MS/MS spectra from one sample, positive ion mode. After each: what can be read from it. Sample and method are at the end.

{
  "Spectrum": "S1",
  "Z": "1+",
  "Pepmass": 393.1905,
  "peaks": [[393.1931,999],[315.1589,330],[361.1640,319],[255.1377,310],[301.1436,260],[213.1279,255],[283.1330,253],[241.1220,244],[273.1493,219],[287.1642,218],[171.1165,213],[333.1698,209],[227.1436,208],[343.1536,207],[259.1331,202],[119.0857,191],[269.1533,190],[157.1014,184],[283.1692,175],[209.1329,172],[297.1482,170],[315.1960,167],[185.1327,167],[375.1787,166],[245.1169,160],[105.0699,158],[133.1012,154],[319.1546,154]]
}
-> Ion C21H29O7+, likely [M+H]+ of C21H28O7; structure open. Estimated probability 0.87. RT = 551 s.
Peak assignments: 393.1931: precursor | 361.1640: C20H25O6+ (loss of CH4O) | 343.1536: C20H23O5+ (loss of CH6O2) | 333.1698: C19H25O5+ (loss of C2H4O2) | 319.1546: C18H23O5+ (loss of C3H6O2) | 315.1960: C20H27O3+ (loss of CH2O4) | 315.1589: C19H23O4+ (loss of C2H6O3) | 301.1436: C18H21O4+ (loss of C3H8O3) | 297.1482: C19H21O3+ (loss of C2H8O4) | 287.1642: C18H23O3+ | 283.1692: C19H23O2+ | 283.1330: C18H19O3+ | 273.1493: C17H21O3+ | 269.1533: C18H21O2+ | 259.1331: C16H19O3+ | 255.1377: C17H19O2+ | 245.1169: C15H17O3+ | 241.1220: C16H17O2+ | 227.1436: C16H19O+ | 213.1279: C15H17O+ | 209.1329: C16H17+ | 185.1327: C14H17+ | 171.1165: C13H15+ | 157.1014: C12H13+ | 133.1012: C10H13+ | 119.0857: C9H11+ | 105.0699: C8H9+

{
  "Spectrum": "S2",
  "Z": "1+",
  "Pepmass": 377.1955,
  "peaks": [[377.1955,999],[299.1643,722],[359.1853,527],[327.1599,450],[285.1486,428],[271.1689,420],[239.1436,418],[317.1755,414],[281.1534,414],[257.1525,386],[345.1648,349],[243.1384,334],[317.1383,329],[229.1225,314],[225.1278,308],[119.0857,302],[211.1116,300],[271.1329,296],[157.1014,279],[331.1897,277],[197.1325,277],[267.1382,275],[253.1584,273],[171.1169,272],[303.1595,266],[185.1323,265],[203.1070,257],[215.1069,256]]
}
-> Ion C21H29O6+, likely [M+H]+ of C21H28O6; structure open. Estimated probability 0.88. RT = 544 s.
Peak assignments: 377.1955: precursor | 359.1853: C21H27O5+ (loss of H2O) | 331.1897: C20H27O4+ (loss of CH2O2) | 327.1599: C20H23O4+ (loss of CH6O2) | 317.1755: C19H25O4+ (loss of C2H4O2) | 317.1383: C18H21O5+ (loss of C3H8O) | 303.1595: C18H23O4+ (loss of C3H6O2) | 299.1643: C19H23O3+ (loss of C2H6O3) | 285.1486: C18H21O3+ (loss of C3H8O3) | 281.1534: C19H21O2+ (loss of C2H8O4) | 271.1689: C18H23O2+ | 271.1329: C17H19O3+ | 267.1382: C18H19O2+ | 253.1584: C18H21O+ | 243.1384: C16H19O2+ | 239.1436: C17H19O+ | 229.1225: C15H17O2+ | 225.1278: C16H17O+ | 215.1069: C14H15O2+ | 211.1116: C15H15O+ | 203.1070: C13H15O2+ | 197.1325: C15H17+ | 185.1323: C14H17+ | 171.1169: C13H15+ | 157.1014: C12H13+ | 119.0857: C9H11+

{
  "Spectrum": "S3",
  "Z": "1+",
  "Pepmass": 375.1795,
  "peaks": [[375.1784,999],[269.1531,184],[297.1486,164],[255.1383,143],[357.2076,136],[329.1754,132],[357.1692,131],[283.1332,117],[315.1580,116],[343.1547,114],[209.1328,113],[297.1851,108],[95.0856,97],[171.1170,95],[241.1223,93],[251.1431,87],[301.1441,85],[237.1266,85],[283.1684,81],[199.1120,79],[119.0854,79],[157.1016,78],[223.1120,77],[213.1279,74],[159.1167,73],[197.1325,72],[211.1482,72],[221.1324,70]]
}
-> The ion is C21H27O6+. Estimated probability 1.00. RT = 547 s.
Peak assignments: 375.1784: precursor | 357.1692: C21H25O5+ (loss of H2O) | 343.1547: C20H23O5+ (loss of CH4O) | 329.1754: C20H25O4+ (loss of CH2O2) | 301.1441: C18H21O4+ (loss of C3H6O2) | 297.1851: C20H25O2+ (loss of CH2O4) | 297.1486: C19H21O3+ (loss of C2H6O3) | 283.1684: C19H23O2+ (loss of C2H4O4) | 283.1332: C18H19O3+ (loss of C3H8O3) | 269.1531: C18H21O2+ | 255.1383: C17H19O2+ | 251.1431: C18H19O+ | 241.1223: C16H17O2+ | 237.1266: C17H17O+ | 223.1120: C16H15O+ | 221.1324: C17H17+ | 213.1279: C15H17O+ | 211.1482: C16H19+ | 209.1328: C16H17+ | 199.1120: C14H15O+ | 197.1325: C15H17+ | 171.1170: C13H15+ | 159.1167: C12H15+ | 157.1016: C12H13+ | 119.0854: C9H11+ | 95.0856: C7H11+

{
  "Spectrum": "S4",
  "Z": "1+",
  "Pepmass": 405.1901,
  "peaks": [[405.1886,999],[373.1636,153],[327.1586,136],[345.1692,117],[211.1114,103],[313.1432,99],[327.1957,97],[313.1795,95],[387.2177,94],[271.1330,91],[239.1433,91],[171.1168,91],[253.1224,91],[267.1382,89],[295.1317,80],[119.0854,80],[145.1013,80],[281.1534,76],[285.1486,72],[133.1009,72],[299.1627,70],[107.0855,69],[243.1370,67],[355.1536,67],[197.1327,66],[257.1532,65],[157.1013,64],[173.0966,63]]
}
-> The ion is C22H29O7+. Estimated probability 1.00. RT = 542 s.
Peak assignments: 405.1886: precursor | 373.1636: C21H25O6+ (loss of CH4O) | 355.1536: C21H23O5+ (loss of CH6O2) | 345.1692: C20H25O5+ (loss of C2H4O2) | 327.1957: C21H27O3+ (loss of CH2O4) | 327.1586: C20H23O4+ (loss of C2H6O3) | 313.1795: C20H25O3+ (loss of C2H4O4) | 313.1432: C19H21O4+ (loss of C3H8O3) | 285.1486: C18H21O3+ | 281.1534: C19H21O2+ | 271.1330: C17H19O3+ | 267.1382: C18H19O2+ | 257.1532: C17H21O2+ | 253.1224: C17H17O2+ | 243.1370: C16H19O2+ | 239.1433: C17H19O+ | 211.1114: C15H15O+ | 197.1327: C15H17+ | 173.0966: C12H13O+ | 171.1168: C13H15+ | 157.1013: C12H13+ | 145.1013: C11H13+ | 133.1009: C10H13+ | 119.0854: C9H11+ | 107.0855: C8H11+

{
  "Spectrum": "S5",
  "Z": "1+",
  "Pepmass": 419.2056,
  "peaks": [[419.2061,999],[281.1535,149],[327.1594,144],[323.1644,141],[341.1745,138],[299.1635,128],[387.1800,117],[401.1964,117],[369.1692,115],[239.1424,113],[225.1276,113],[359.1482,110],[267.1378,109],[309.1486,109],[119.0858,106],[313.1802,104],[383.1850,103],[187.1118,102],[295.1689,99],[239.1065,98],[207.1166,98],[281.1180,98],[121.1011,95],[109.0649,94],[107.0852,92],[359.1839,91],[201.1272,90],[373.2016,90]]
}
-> The ion is C23H31O7+. Estimated probability 0.96. RT = 534 s.
Peak assignments: 419.2061: precursor | 401.1964: C23H29O6+ (loss of H2O) | 387.1800: C22H27O6+ (loss of CH4O) | 383.1850: C23H27O5+ (loss of 2 H2O) | 373.2016: C22H29O5+ (loss of CH2O2) | 369.1692: C22H25O5+ (loss of CH6O2) | 359.1482: C20H23O6+ (loss of C3H8O) | 341.1745: C21H25O4+ (loss of C2H6O3) | 327.1594: C20H23O4+ (loss of C3H8O3) | 323.1644: C21H23O3+ (loss of C2H8O4) | 313.1802: C20H25O3+ | 309.1486: C20H21O3+ | 299.1635: C19H23O3+ | 295.1689: C20H23O2+ | 281.1535: C19H21O2+ | 267.1378: C18H19O2+ | 239.1424: C17H19O+ | 239.1065: C16H15O2+ | 225.1276: C16H17O+ | 207.1166: C16H15+ | 201.1272: C14H17O+ | 187.1118: C13H15O+ | 121.1011: C9H13+ | 119.0858: C9H11+ | 109.0649: C7H9O+ | 107.0852: C8H11+

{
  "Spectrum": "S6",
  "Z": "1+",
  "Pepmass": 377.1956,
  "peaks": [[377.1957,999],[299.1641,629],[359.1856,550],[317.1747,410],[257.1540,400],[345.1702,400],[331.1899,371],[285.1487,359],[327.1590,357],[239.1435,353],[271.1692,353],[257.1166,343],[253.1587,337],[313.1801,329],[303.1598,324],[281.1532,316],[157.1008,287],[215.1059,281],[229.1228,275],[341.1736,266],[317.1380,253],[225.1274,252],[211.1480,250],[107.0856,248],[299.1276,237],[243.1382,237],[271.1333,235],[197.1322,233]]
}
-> Ion C21H29O6+, likely [M+H]+ of C21H28O6; structure open. Estimated probability 0.90. RT = 538 s.
Peak assignments: 377.1957: precursor | 359.1856: C21H27O5+ (loss of H2O) | 345.1702: C20H25O5+ (loss of CH4O) | 331.1899: C20H27O4+ (loss of CH2O2) | 327.1590: C20H23O4+ (loss of CH6O2) | 317.1747: C19H25O4+ (loss of C2H4O2) | 317.1380: C18H21O5+ (loss of C3H8O) | 313.1801: C20H25O3+ (loss of CH2O2 + H2O) | 303.1598: C18H23O4+ (loss of C3H6O2) | 299.1641: C19H23O3+ (loss of C2H6O3) | 299.1276: C18H19O4+ (loss of C3H10O2) | 285.1487: C18H21O3+ (loss of C3H8O3) | 281.1532: C19H21O2+ (loss of C2H8O4) | 271.1692: C18H23O2+ | 271.1333: C17H19O3+ | 257.1540: C17H21O2+ | 257.1166: C16H17O3+ | 253.1587: C18H21O+ | 243.1382: C16H19O2+ | 239.1435: C17H19O+ | 229.1228: C15H17O2+ | 225.1274: C16H17O+ | 215.1059: C14H15O2+ | 211.1480: C16H19+ | 197.1322: C15H17+ | 157.1008: C12H13+ | 107.0856: C8H11+

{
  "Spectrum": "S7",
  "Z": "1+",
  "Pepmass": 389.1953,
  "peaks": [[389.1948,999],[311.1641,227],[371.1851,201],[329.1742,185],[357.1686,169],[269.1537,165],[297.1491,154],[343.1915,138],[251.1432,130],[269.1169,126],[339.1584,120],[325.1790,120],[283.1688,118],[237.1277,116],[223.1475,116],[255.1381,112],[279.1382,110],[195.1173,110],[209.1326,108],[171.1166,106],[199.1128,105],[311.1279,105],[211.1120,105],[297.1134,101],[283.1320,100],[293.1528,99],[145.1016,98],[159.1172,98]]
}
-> The ion is C22H29O6+. Estimated probability 1.00. RT = 545 s.
Peak assignments: 389.1948: precursor | 371.1851: C22H27O5+ (loss of H2O) | 357.1686: C21H25O5+ (loss of CH4O) | 339.1584: C21H23O4+ (loss of CH6O2) | 329.1742: C20H25O4+ (loss of C2H4O2) | 325.1790: C21H25O3+ (loss of CH2O2 + H2O) | 311.1641: C20H23O3+ (loss of C2H6O3) | 311.1279: C19H19O4+ (loss of C3H10O2) | 297.1491: C19H21O3+ (loss of C3H8O3) | 293.1528: C20H21O2+ (loss of C2H8O4) | 283.1688: C19H23O2+ | 283.1320: C18H19O3+ | 279.1382: C19H19O2+ | 269.1537: C18H21O2+ | 269.1169: C17H17O3+ | 255.1381: C17H19O2+ | 251.1432: C18H19O+ | 237.1277: C17H17O+ | 223.1475: C17H19+ | 211.1120: C15H15O+ | 209.1326: C16H17+ | 195.1173: C15H15+ | 171.1166: C13H15+ | 159.1172: C12H15+ | 145.1016: C11H13+

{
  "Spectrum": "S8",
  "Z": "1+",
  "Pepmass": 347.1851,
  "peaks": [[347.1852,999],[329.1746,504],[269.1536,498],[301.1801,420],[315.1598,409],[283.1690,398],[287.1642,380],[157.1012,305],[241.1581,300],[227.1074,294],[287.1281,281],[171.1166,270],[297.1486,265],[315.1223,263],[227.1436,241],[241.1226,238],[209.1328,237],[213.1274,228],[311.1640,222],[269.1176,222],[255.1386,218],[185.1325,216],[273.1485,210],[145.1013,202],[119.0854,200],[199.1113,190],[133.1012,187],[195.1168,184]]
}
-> The ion is C20H27O5+. Estimated probability 1.00. RT = 535 s.
Peak assignments: 347.1852: precursor | 329.1746: C20H25O4+ (loss of H2O) | 315.1598: C19H23O4+ (loss of CH4O) | 311.1640: C20H23O3+ (loss of 2 H2O) | 301.1801: C19H25O3+ (loss of CH2O2) | 297.1486: C19H21O3+ (loss of CH6O2) | 287.1642: C18H23O3+ (loss of C2H4O2) | 287.1281: C17H19O4+ (loss of C3H8O) | 283.1690: C19H23O2+ (loss of CH2O2 + H2O) | 273.1485: C17H21O3+ (loss of C3H6O2) | 269.1536: C18H21O2+ (loss of C2H6O3) | 269.1176: C17H17O3+ (loss of C3H10O2) | 255.1386: C17H19O2+ (loss of C3H8O3) | 241.1581: C17H21O+ | 241.1226: C16H17O2+ | 227.1436: C16H19O+ | 227.1074: C15H15O2+ | 213.1274: C15H17O+ | 209.1328: C16H17+ | 199.1113: C14H15O+ | 195.1168: C15H15+ | 185.1325: C14H17+ | 171.1166: C13H15+ | 157.1012: C12H13+ | 145.1013: C11H13+ | 133.1012: C10H13+ | 119.0854: C9H11+

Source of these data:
Source given for the study: environmental samples
Mass spectrometer: Q Exactive
Preparation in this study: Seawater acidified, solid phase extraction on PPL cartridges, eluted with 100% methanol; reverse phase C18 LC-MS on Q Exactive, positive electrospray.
Extract: solid phase extraction (PPL), methanol
Method: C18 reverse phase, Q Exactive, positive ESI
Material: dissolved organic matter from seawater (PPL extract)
Project: Lab ETNP 2017 and 2018
Accession: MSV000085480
